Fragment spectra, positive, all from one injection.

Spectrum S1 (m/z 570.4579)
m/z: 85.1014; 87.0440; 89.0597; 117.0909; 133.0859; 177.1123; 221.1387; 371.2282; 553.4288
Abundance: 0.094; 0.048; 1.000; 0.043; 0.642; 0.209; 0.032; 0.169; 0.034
label: C6H13+; C4H7O2+; C4H9O2+; C6H13O2+; C6H13O3+; C8H17O4+; -; C16H35O9+; -
Call: Ion C29H64NO9+, likely [M+NH4]+ of C29H60O9; structure open. Class: Organooxygen compounds. Estimated probability 0.96. Retention 5.5 min.
Candidates for C29H60O9 [M+NH4]+, with the chance of each: CCCCCCCCCCCC(C)OCCOCCOCCOCCOCCOCCOCCOCCO (0.26); CCCCCCCCCCCCCOCCOCCOCCOCCOCCOCCOCCOCCO (0.14); CCCCCCCCCCC(CC)OCCOCCOCCOCCOCCOCCOCCOCCO (in silico) (0.04); CCCCCCC(CCCCCC)OCCOCCOCCOCCOCCOCCOCCOCCO (in silico) (0.03); something else (0.53)

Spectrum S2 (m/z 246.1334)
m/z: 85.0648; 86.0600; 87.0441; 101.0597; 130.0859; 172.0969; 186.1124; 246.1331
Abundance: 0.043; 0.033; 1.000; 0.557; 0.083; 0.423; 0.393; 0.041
label: C5H9O+; -; C4H7O2+; C5H9O2+; C6H12NO2+; C8H14NO3+ loss of C3H6O2; C9H16NO3+ loss of C2H4O2; C11H20NO5+ precursor
Call: Ion C11H20NO5+, likely [M+H]+ of C11H19NO5; structure open. Class: Carboxylic acids and derivatives. Estimated probability 0.90. Retention 6.0 min.
Candidates for C11H19NO5 [M+H]+, with the chance of each: CCC(=O)OCCN(CCOC(C)=O)C(C)=O (in silico) (0.14); CCC(=O)N(CCOC(C)=O)CCOC(C)=O (in silico) (0.05); something else (0.81)

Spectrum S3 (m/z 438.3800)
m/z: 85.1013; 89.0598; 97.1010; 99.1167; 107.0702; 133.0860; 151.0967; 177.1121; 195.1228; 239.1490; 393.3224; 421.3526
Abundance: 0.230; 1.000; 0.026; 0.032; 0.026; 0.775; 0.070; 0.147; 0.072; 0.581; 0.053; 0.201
label: C6H13+; -; -; -; -; -; C6H15O4+; -; C8H19O5+; C10H23O6+; C21H45O6+ loss of C2H7N; C23H49O6+ loss of NH3
Call: Ion C23H52NO6+, likely [M+NH4]+ of C23H48O6; structure open. Class: Organooxygen compounds. Estimated probability 0.99. Retention 5.5 min.
Candidates for C23H48O6 [M+NH4]+, with the chance of each: 2-[2-[2-[2-(2-tridecoxyethoxy)ethoxy]ethoxy]ethoxy]ethanol, CCCCCCCCCCCCCOCCOCCOCCOCCOCCO (0.30); something else (0.70)

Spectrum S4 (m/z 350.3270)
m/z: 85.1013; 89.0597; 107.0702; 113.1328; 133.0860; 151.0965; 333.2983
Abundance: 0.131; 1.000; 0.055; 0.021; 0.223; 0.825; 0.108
label: C6H13+; -; C4H11O3+; -; -; C6H15O4+; C19H41O4+ loss of NH3
Call: Ion C19H44NO4+, likely [M+NH4]+ of C19H40O4; structure open. Class: Organooxygen compounds. Estimated probability 0.94. Retention 5.6 min.
Candidates for C19H40O4 [M+NH4]+, with the chance of each: 2-[2-(2-tridecoxyethoxy)ethoxy]ethanol, CCCCCCCCCCCCCOCCOCCOCCO (0.50); 2-[2-(2-tridecan-2-yloxyethoxy)ethoxy]ethanol, CCCCCCCCCCCC(C)OCCOCCOCCO (0.09); something else (0.41)

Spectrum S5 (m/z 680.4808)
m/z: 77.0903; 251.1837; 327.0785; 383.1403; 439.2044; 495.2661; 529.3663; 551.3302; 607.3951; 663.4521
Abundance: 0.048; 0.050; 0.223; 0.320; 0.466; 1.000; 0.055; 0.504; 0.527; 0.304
label: -; -; C18H16O4P+; C22H24O4P+; C26H32O4P+; C30H40O4P+; -; C34H48O4P+; -; C42H64O4P+ loss of NH3
Call: [M+NH4]+ of C42H63O4P: Tris(2,4-di-tert-butylphenyl)phosphate, CC(C)(C)c1ccc(OP(=O)(Oc2ccc(C(C)(C)C)cc2C(C)(C)C)Oc2ccc(C(C)(C)C)cc2C(C)(C)C)c(C(C)(C)C)c1, or an isomer much like it. Class: Organic phosphoric acids and derivatives. Estimated probability 0.91. Retention 5.8 min.
Candidates for C42H63O4P [M+NH4]+, with the chance of each: Tris(2,4-di-tert-butylphenyl)phosphate, CC(C)(C)c1ccc(OP(=O)(Oc2ccc(C(C)(C)C)cc2C(C)(C)C)Oc2ccc(C(C)(C)C)cc2C(C)(C)C)c(C(C)(C)C)c1 (0.43); something else (0.57)

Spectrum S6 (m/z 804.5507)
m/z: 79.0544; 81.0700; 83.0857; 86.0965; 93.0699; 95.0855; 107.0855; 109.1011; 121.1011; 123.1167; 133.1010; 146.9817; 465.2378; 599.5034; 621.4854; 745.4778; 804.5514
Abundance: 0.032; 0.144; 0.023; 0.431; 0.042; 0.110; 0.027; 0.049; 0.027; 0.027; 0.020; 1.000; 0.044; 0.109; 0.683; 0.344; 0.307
label: -; C6H9+; -; C5H12N+; C7H9+; C7H11+; -; C8H13+; -; -; -; C2H5NaO4P+; -; -; -; C41H71NaO8P+ loss of C3H9N; C44H80NNaO8P+ precursor
Call: Ion formula C44H80NNaO8P+; adduct and structure open. Estimated probability 1.00. Retention 5.5 min.

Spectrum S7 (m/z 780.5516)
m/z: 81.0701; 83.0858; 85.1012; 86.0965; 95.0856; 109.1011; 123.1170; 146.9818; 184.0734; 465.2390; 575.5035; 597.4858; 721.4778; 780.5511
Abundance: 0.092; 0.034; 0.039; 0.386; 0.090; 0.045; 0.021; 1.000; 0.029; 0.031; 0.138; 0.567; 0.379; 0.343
label: C6H9+; -; -; C5H12N+; C7H11+; C8H13+; -; C2H5NaO4P+; -; -; -; -; C39H71NaO8P+ loss of C3H9N; C42H80NNaO8P+ precursor
Call: Ion C42H80NNaO8P+, likely [M+Na]+ of C42H80NO8P; structure open. Class: Glycerophospholipids. Estimated probability 0.99. Retention 6.0 min.

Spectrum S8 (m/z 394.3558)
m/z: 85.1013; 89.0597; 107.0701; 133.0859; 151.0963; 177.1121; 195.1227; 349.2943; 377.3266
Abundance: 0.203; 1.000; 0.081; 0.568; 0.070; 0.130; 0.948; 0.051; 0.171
label: C6H13+; -; C4H11O3+; -; C6H15O4+; -; C8H19O5+; C19H41O5+ loss of C2H7N; C21H45O5+ loss of NH3
Call: Ion C21H48NO5+, likely [M+NH4]+ of C21H44O5; structure open. Class: Organooxygen compounds. Estimated probability 0.97. Retention 5.5 min.
Candidates for C21H44O5 [M+NH4]+, with the chance of each: 2-[2-[2-(2-tridecoxyethoxy)ethoxy]ethoxy]ethanol, CCCCCCCCCCCCCOCCOCCOCCOCCO (0.13); 2-[2-[2-(2-tridecan-7-yloxyethoxy)ethoxy]ethoxy]ethanol, CCCCCCC(CCCCCC)OCCOCCOCCOCCO (0.06); CCCCCCCCCCCC(C)OCCOCCOCCOCCO (in silico) (0.04); something else (0.77)

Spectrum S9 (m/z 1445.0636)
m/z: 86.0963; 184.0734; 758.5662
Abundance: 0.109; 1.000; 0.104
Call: Unknown. Retention 5.7 min.

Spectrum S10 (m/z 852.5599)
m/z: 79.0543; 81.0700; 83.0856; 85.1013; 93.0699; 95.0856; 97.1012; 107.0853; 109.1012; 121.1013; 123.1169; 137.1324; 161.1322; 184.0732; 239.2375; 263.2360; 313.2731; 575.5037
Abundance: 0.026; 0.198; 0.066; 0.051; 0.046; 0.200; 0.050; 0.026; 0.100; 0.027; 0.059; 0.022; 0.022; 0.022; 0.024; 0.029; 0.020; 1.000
label: -; C6H9+; C6H11+; C6H13+; C7H9+; C7H11+; C7H13+; -; C8H13+; -; C9H15+; -; -; -; -; -; -; C37H67O4+
Call: [M+NH4]+ of PI 34:2, C43H79O13P (rule-based lipid annotation). Retention 5.4 min.

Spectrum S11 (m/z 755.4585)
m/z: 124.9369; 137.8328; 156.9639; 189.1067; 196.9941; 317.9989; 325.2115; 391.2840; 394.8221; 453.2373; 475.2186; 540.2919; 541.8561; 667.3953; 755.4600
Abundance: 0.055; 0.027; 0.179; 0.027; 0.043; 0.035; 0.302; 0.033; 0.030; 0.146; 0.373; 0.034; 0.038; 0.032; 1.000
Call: No confident match or formula. Retention 6.0 min.

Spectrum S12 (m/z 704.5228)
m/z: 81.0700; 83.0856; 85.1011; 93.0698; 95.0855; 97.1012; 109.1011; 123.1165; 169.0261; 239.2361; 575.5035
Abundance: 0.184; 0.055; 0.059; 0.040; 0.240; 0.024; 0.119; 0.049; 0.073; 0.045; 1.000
label: C6H9+; C6H11+; C6H13+; -; C7H11+; -; C8H13+; C9H15+; C4H10O5P+; C16H31O+; C37H67O4+
Call: Ion formula C38H75NO8P+; adduct and structure open. Class: Glycerophospholipids. Estimated probability 1.00. Retention 6.2 min.

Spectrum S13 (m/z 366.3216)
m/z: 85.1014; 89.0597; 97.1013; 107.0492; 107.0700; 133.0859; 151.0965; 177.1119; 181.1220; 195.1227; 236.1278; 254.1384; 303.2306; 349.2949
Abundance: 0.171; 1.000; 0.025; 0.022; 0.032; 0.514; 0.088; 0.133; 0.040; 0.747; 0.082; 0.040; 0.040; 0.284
label: C6H13+; -; -; -; -; -; C6H15O4+; -; -; C8H19O5+; -; -; -; C19H41O5+ loss of NH3
Call: Ion C19H44NO5+, likely [M+NH4]+ of C19H40O5; structure open. Class: Organooxygen compounds. Estimated probability 0.99. Retention 5.4 min.
Candidates for C19H40O5 [M+NH4]+, with the chance of each: 2-[2-[2-(2-undecoxyethoxy)ethoxy]ethoxy]ethanol, CCCCCCCCCCCOCCOCCOCCOCCO (0.49); something else (0.51)

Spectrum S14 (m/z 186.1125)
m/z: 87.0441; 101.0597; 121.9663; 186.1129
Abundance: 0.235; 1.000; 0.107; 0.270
label: C4H7O2+ loss of C5H9NO; C5H9O2+ loss of C4H7NO; -; C9H16NO3+ precursor
Call: Ion formula C9H16NO3+; adduct and structure open. Estimated probability 0.99. Retention 6.4 min.

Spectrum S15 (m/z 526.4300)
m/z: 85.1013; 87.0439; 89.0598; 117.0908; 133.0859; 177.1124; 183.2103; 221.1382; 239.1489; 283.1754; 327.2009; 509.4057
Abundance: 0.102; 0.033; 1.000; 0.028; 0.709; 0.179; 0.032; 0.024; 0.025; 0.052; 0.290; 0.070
label: C6H13+; -; -; -; -; -; -; -; -; C12H27O7+; C14H31O8+; C27H57O8+ loss of NH3
Call: Ion C27H60NO8+, likely [M+NH4]+ of C27H56O8; structure open. Class: Organooxygen compounds. Estimated probability 0.99. Retention 5.5 min.
Candidates for C27H56O8 [M+NH4]+, with the chance of each: CCCCCCCCCCCCCOCCOCCOCCOCCOCCOCCOCCO (0.19); CCCCCCCCCCCC(C)OCCOCCOCCOCCOCCOCCOCCO (in silico) (0.10); something else (0.71)

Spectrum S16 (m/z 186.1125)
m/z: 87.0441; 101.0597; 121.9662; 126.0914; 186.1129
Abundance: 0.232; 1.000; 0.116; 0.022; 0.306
label: C4H7O2+ loss of C5H9NO; C5H9O2+ loss of C4H7NO; -; -; C9H16NO3+ precursor
Call: Ion formula C9H16NO3+; adduct and structure open. Estimated probability 0.99. Retention 6.0 min.

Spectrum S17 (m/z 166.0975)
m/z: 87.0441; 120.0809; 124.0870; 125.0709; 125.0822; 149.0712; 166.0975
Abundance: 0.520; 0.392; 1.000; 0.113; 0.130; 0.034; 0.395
label: -; -; C6H10N3+ loss of C2H2O; C6H9N2O+ loss of C2H3N; -; -; C8H12N3O+ precursor
Call: Ion C8H12N3O+, likely [M+H]+ of C8H11N3O; structure open. Estimated probability 0.94. Retention 6.1 min.
Candidates for C8H11N3O [M+H]+, with the chance of each: N-(2,5-dimethylpyrimidin-4-yl)acetamide, CC(=O)Nc1nc(C)ncc1C (in silico) (0.07); N-(4,6-dimethylpyrimidin-2-yl)acetamide, CC(=O)Nc1nc(C)cc(C)n1 (0.05); something else (0.88)

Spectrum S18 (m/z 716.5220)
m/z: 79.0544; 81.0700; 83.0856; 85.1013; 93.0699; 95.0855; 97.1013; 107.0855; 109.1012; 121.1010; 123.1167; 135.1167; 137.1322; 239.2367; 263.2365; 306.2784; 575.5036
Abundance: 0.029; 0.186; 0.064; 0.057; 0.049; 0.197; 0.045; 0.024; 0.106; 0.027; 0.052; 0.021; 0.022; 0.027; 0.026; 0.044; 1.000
label: -; C6H9+; C6H11+; C6H13+; C7H9+; C7H11+; C7H13+; -; C8H13+; -; C9H15+; -; -; -; -; C20H36NO+; C37H67O4+
Call: Level 3: PE 34:2 | C39H74NO8P | [M+H]+. Retention 5.6 min.

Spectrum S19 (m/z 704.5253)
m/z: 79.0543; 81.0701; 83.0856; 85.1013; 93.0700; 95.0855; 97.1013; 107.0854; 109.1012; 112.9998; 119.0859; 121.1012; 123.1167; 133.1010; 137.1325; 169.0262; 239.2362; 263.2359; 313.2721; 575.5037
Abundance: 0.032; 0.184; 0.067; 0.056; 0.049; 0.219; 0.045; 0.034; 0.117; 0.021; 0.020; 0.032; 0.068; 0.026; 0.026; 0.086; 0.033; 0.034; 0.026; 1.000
label: -; C6H9+; C6H11+; C6H13+; C7H9+; C7H11+; C7H13+; -; C8H13+; -; -; -; C9H15+; -; -; C4H10O5P+; -; -; -; C37H67O4+
Call: Ion formula C38H75NO8P+; adduct and structure open. Estimated probability 1.00. Retention 5.4 min.

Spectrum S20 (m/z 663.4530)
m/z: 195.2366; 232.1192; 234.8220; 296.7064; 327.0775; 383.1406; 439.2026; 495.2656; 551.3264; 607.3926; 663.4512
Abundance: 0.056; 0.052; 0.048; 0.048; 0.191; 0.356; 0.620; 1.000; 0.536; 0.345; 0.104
label: -; -; -; -; -; C22H24O4P+; C26H32O4P+; C30H40O4P+; C34H48O4P+; C38H56O4P+ loss of C4H8; C42H64O4P+ precursor
Call: Level 2: Tris(2,4-di-tert-butylphenyl)phosphate | C42H63O4P | [M+H]+ | CC(C)(C)c1ccc(OP(=O)(Oc2ccc(C(C)(C)C)cc2C(C)(C)C)Oc2ccc(C(C)(C)C)cc2C(C)(C)C)c(C(C)(C)C)c1. Retention 5.8 min.

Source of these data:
Organism or sample type: Zea mays
Acquired on: Q-Exactive
Preparation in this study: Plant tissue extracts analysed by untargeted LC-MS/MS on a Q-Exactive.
Time: time point T4
Treatment: uninoculated control
Material: root
Study: Corn Time Laps II
